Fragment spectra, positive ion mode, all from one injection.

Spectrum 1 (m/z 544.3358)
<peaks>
184.0723 (100.0)
104.1055 (44.9) [C5H14NO+]
485.2603 (44.4) [C23H43NaO7P+]
146.9806 (18.7) [C2H5NaO4P+]
486.2619 (11.4)
105.1087 (9.4)
339.2856 (8.5)
86.0970 (8.1) [C5H12N+]
185.0814 (5.5) [C9H13O4+]
124.9989 (4.6)
340.2862 (3.7)
91.0514 (3.0)
97.0666 (2.8)
198.9678 (2.8)
544.3362 (2.7) [C26H52NNaO7P+ (precursor)]
528.3408 (2.5)
487.2560 (2.4)
</peaks>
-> Ion formula C26H52NNaO7P+; adduct and structure open. Likely class: Glycerophospholipids. Confidence 1.00. RT 409 s.

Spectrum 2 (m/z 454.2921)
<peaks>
313.2719 (100.0) [C19H37O3+]
282.2762 (33.2) [C18H36NO+]
314.2754 (25.1)
313.2294 (8.9)
184.0720 (8.3)
109.1008 (8.0) [C8H13+]
173.0201 (7.0) [C3H10O6P+]
155.0080 (6.5)
257.2442 (6.4)
239.2354 (6.2) [C16H31O+]
282.2473 (5.0)
216.0635 (4.4)
98.9805 (3.9)
283.2795 (3.8)
95.0841 (3.0)
124.0183 (2.9)
198.0522 (2.9)
239.1802 (2.8)
93.0629 (2.7)
149.0917 (2.6)
169.1042 (2.5)
99.1149 (2.4)
190.9695 (2.4)
172.9975 (2.4)
216.9268 (2.4)
125.0024 (2.3)
282.2056 (2.3)
169.1975 (2.3)
116.9969 (2.2)
177.1627 (2.1)
287.1971 (2.1)
</peaks>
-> Ion formula C21H45NO7P+; adduct and structure open. Likely class: Glycerophospholipids. Confidence 1.00. RT 395 s.

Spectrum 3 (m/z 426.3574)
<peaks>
85.0286 (100.0) [C4H5O2+]
144.1015 (32.9) [C7H14NO2+]
426.3582 (26.3) [C25H48NO4+ (precursor)]
184.0732 (13.0)
145.1087 (9.9)
124.9952 (9.0)
163.0159 (8.0)
149.1337 (7.6)
121.1033 (7.1)
367.3027 (6.6)
86.0984 (5.4)
197.0387 (5.4)
247.2411 (5.2) [C18H31+]
86.0326 (5.1)
283.1907 (4.7) [C16H27O4+]
109.1046 (4.6)
269.1688 (4.6)
116.9482 (4.4)
248.2539 (4.3)
134.9954 (4.2)
188.0023 (4.2)
214.9386 (4.2)
135.1204 (4.1)
213.1306 (4.1)
330.1267 (4.0)
121.0580 (3.9)
125.0842 (3.9)
97.1042 (3.9)
343.2050 (3.9)
185.0784 (3.8)
265.2536 (3.7)
107.0774 (3.7)
207.1143 (3.7)
231.8690 (3.7)
98.9843 (3.6)
</peaks>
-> Ion formula C25H48NO4+; adduct and structure open. Likely class: Fatty Acyls. Confidence 0.99. RT 467 s.

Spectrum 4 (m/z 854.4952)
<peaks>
207.9975 (100.0) [C3H8NNaO6P+]
854.5026 (12.3)
671.5055 (10.5)
184.0768 (10.4)
669.4893 (8.6)
647.5031 (6.5)
672.5002 (4.9)
171.1171 (4.1) [C13H15+]
670.4762 (3.9)
203.1815 (3.4)
110.0193 (3.3)
768.4791 (3.3)
209.0033 (3.2)
673.5038 (2.8)
120.9650 (2.6)
119.0734 (2.3)
133.0932 (2.1)
283.9919 (2.1)
207.9140 (2.0)
86.0976 (2.0)
669.5779 (2.0)
</peaks>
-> Ion C46H74NNaO10P+, likely [M+Na]+ of C46H74NO10P; structure open. Likely class: Glycerophospholipids. Confidence 0.93. RT 789 s.

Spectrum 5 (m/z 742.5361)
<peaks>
184.0741 (100.0)
601.5181 (19.9) [C39H69O4+]
602.5185 (12.6)
306.2813 (8.2)
146.9796 (7.4)
104.1027 (5.8)
339.2924 (5.8)
294.2304 (5.7)
601.4720 (5.7) [C38H66O3P+]
124.9864 (5.7)
219.1409 (5.7)
263.2365 (5.4) [C18H31O+]
93.0715 (5.3)
238.1718 (5.0)
478.3401 (4.9)
311.1880 (4.7)
299.2685 (4.6)
171.1183 (4.6)
</peaks>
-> Ion formula C41H77NO8P+; adduct and structure open. Likely class: Glycerophospholipids. Confidence 0.99. RT 504 s.

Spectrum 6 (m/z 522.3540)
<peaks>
184.0728 (100.0)
522.3604 (15.2) [C26H53NO7P+ (precursor)]
104.1044 (14.4)
185.0774 (12.5)
86.0947 (6.6)
125.0020 (5.8)
258.1085 (3.5) [C8H21NO6P+]
107.0850 (2.7)
111.0976 (2.5)
186.1110 (2.4)
181.0328 (2.4)
</peaks>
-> [M+H]+ of LPC 18:1, C26H52NO7P; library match, given at the level the spectrum supports. Compound class: lysophosphatidylcholine. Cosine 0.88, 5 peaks. RT 421 s.

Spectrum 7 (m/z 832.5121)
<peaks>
184.0731 (100.0)
647.5073 (42.6)
361.2729 (31.8) [C23H37O3+]
203.1800 (12.9) [C15H23+]
648.5177 (11.8) [C39H70NO6+]
175.1456 (8.4)
651.5297 (7.5)
362.2676 (7.2) [C22H36NO3+]
107.0859 (5.9) [C8H11+]
338.2781 (5.6) [C17H41NO3P+]
109.1030 (5.2)
135.1168 (5.0) [C10H15+]
204.1861 (4.8)
277.2126 (4.8)
171.0971 (4.7)
185.0700 (4.6)
161.1010 (4.6)
649.5051 (4.6)
201.1599 (4.5)
239.2437 (4.4)
551.5182 (4.0) [C39H67O+]
294.2173 (3.8)
185.1414 (3.7)
385.2742 (3.7)
299.2562 (3.6)
207.9899 (3.6)
91.0519 (3.5)
167.0848 (3.5)
177.1259 (3.5)
648.4357 (3.3)
273.1774 (3.1)
279.1947 (3.1)
137.1334 (3.0)
578.5217 (3.0)
86.0952 (2.8)
153.0869 (2.8)
</peaks>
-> PS 40:8, C46H74NO10P, [M+H]+; phosphatidylserine by its class-specific fragments. RT 608 s.

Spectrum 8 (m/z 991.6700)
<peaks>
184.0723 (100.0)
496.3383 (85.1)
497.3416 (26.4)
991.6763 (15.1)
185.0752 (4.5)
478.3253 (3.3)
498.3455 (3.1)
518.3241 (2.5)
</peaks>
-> Ion formula C48H101N2O14P2+; adduct and structure open. Likely class: Glycerophospholipids. Confidence 0.98. RT 395 s.

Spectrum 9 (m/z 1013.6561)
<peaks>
518.3177 (100.0)
104.1062 (64.3) [C5H14NO+]
496.3328 (23.5)
519.3190 (22.7)
1013.6625 (16.6) [C48H100N2NaO14P2+ (precursor)]
520.3317 (10.6)
510.3539 (8.2)
459.2497 (6.3)
184.0715 (6.3)
86.0965 (6.1) [C5H12N+]
497.3301 (5.7)
478.3282 (2.8)
599.4344 (2.8)
1010.6562 (2.5)
460.2510 (2.4)
521.3352 (2.3)
</peaks>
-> Ion formula C48H100N2NaO14P2+; adduct and structure open. Likely class: Glycerophospholipids. Confidence 0.99. RT 401 s.

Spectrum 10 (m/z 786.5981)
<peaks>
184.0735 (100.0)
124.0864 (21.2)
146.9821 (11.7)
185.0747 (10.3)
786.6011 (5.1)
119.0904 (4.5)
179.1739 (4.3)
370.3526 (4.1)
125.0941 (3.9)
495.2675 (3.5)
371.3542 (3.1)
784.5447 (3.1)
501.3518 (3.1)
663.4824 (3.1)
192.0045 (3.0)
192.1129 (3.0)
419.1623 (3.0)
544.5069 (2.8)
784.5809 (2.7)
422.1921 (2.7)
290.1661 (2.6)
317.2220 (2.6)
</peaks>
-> Ion formula C44H85NO8P+; adduct and structure open. Likely class: Glycerophospholipids. Confidence 0.92. RT 702 s.

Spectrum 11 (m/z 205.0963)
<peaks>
115.0537 (100.0) [C9H7+]
118.0644 (79.0) [C8H8N+]
143.0734 (56.7)
91.0532 (49.6) [C7H7+]
117.0583 (37.1)
142.0641 (29.6) [C10H8N+]
146.0600 (24.1) [C9H8NO+]
132.0812 (23.9) [C9H10N+]
144.0813 (22.9) [C10H10N+]
130.0650 (22.7) [C9H8N+ indolylmethyl (quinolinium)]
128.0484 (15.9) [C9H6N+]
116.0626 (12.7)
170.0611 (7.3) [C11H8NO+]
140.0456 (6.8)
103.0529 (6.2) [C8H7+]
105.0675 (6.1)
155.0603 (5.4) [C10H7N2+]
131.0677 (5.0)
89.0335 (4.8) [C2H5N2O2+]
144.0453 (4.6)
158.0573 (4.4)
95.0629 (4.1)
104.0475 (4.1)
149.0530 (3.6)
116.0883 (3.4)
</peaks>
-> [M+H]+, C11H12N2O2, NC(Cc1c[nH]c2ccccc12)C(=O)O, Tryptophan [level 2]. Belongs to Indoles and derivatives. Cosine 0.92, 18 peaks. RT 137 s.

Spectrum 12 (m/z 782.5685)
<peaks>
184.0748 (100.0)
146.9818 (25.1) [C2H5NaO4P+]
782.5625 (16.2) [C42H82NNaO8P+ (precursor)]
599.4905 (15.1)
723.4874 (12.7) [C39H73NaO8P+]
184.0493 (9.5)
389.3015 (9.5)
724.4987 (9.5)
578.5283 (8.6)
185.0802 (6.4)
196.8634 (5.9)
577.5087 (5.8)
264.2710 (5.1)
313.2710 (4.8) [C19H37O3+]
469.8964 (4.8)
170.1112 (4.4)
578.5667 (4.4)
198.1498 (4.3)
175.1473 (4.1) [C13H19+]
135.1198 (3.9)
241.0788 (3.9)
369.3492 (3.9)
391.2209 (3.9)
600.4991 (3.9)
</peaks>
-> Ion formula C42H82NNaO8P+; adduct and structure open. Likely class: Glycerophospholipids. Confidence 0.97. RT 788 s.

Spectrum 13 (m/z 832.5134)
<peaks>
184.0732 (100.0)
647.5071 (25.7)
648.5046 (17.4)
361.2710 (10.6) [C23H37O3+]
203.1783 (7.3) [C15H23+]
121.0992 (6.5)
649.5051 (6.2)
185.0753 (5.8)
91.0538 (5.3) [C7H7+]
145.1001 (5.1) [C11H13+]
269.2294 (4.8)
105.0712 (4.3)
207.9969 (4.0)
146.9833 (3.4)
277.2101 (3.3)
374.2675 (3.3)
95.0854 (3.2)
129.0553 (3.1)
350.2651 (3.0)
119.0833 (2.9)
172.1209 (2.8)
362.2742 (2.6)
157.1028 (2.5)
337.2740 (2.5)
287.2454 (2.5)
133.0977 (2.4)
123.1164 (2.3)
175.1477 (2.3)
88.0391 (2.2)
201.1603 (2.1)
505.3405 (2.1)
109.1012 (2.1)
137.1278 (2.1)
159.1168 (2.1)
775.5275 (2.1)
284.0060 (2.0)
</peaks>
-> Ion C46H75NO10P+, likely [M+H]+ of C46H74NO10P; structure open. Likely class: Glycerophospholipids. Confidence 0.96. RT 576 s.

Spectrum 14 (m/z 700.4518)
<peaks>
184.0728 (100.0)
517.3859 (55.7)
641.3772 (43.1) [C32H59NaO9P+]
700.4530 (25.9) [C35H68NNaO9P+ (precursor)]
146.9816 (24.3) [C2H5NaO4P+]
518.3890 (21.0)
642.3800 (17.4)
333.2022 (15.0) [C18H30NaO4+]
369.3502 (6.4)
185.0777 (6.1)
519.3987 (5.8)
495.3951 (5.4)
173.1149 (5.0)
370.3589 (4.9)
496.4087 (4.2)
86.0956 (3.5)
643.3799 (3.5)
155.1033 (2.4)
147.1234 (2.4)
186.0771 (2.2)
515.4612 (2.1)
294.2112 (2.1)
333.1583 (2.1)
638.4496 (2.1)
334.2076 (2.0)
</peaks>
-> Ion formula C35H68NNaO9P+; adduct and structure open. Likely class: Glycerophospholipids. Confidence 0.98. RT 522 s.

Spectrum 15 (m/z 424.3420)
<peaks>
85.0287 (100.0) [C4H5O2+]
424.3414 (35.9) [C25H46NO4+ (precursor)]
144.1022 (25.5) [C7H14NO2+]
184.0725 (22.4)
133.1031 (16.8)
81.0723 (14.0)
149.1356 (9.4)
295.1935 (9.2)
245.2253 (7.8) [C18H29+]
175.1535 (7.0)
281.1572 (6.2)
147.0928 (5.8)
137.1325 (5.7) [C10H17+]
233.1159 (5.3) [C14H17O3+]
93.0688 (4.9) [C7H9+]
157.0541 (4.9)
176.1524 (4.9)
</peaks>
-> Ion formula C25H46NO4+; adduct and structure open. Likely class: Fatty Acyls. Confidence 0.98. RT 434 s.

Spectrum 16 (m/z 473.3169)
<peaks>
305.1285 (100.0) [C17H22O3P+]
361.1924 (98.4) [C21H30O3P+]
249.0656 (91.7) [C13H14O3P+]
306.1323 (28.1)
362.1973 (14.5)
417.2569 (12.4) [C25H38O3P+]
250.0717 (10.3)
173.0390 (7.2)
204.8980 (5.3)
148.1098 (5.2)
340.1516 (5.1)
334.2042 (4.8)
</peaks>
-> Ion C29H46O3P+, likely [M+H]+ of C29H45O3P; structure open. Likely class: Benzene and substituted derivatives. Confidence 0.93. RT 569 s.
Candidates for C29H45O3P [M+H]+, with the chance of each: CC(C)(C)c1ccc(OP(C)(=O)Oc2ccc(C(C)(C)C)cc2C(C)(C)C)c(C(C)(C)C)c1: 25%; bis(2,4-ditert-butylphenyl) methyl phosphite, COP(Oc1ccc(C(C)(C)C)cc1C(C)(C)C)Oc1ccc(C(C)(C)C)cc1C(C)(C)C: 14%; Cc1cc(C(C)(C)C)c(OP(O)Oc2ccc(C(C)(C)C)cc2C(C)(C)C)c(C(C)(C)C)c1: 11%; not listed: 50%

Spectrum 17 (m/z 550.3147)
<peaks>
184.0730 (100.0)
104.1099 (12.4)
185.0839 (12.4)
110.0709 (8.3)
293.2140 (7.0)
107.0859 (6.5) [C8H11+]
125.1059 (5.7)
532.2939 (5.1)
159.0787 (4.9) [C11H11O+]
106.0474 (4.8)
239.9624 (4.6)
</peaks>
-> Ion formula C26H49NO9P+; adduct and structure open. Likely class: Glycerophospholipids. Confidence 0.95. RT 316 s.

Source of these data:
Source: Mus musculus
Mass spectrometer: maXis
Study design: Blood samples from antibiotic-treated mice were profiled by mass spectrometry.
Method: maXis qTOF
Material: blood
Dataset: Antibiotic Mice blood 2.11.19
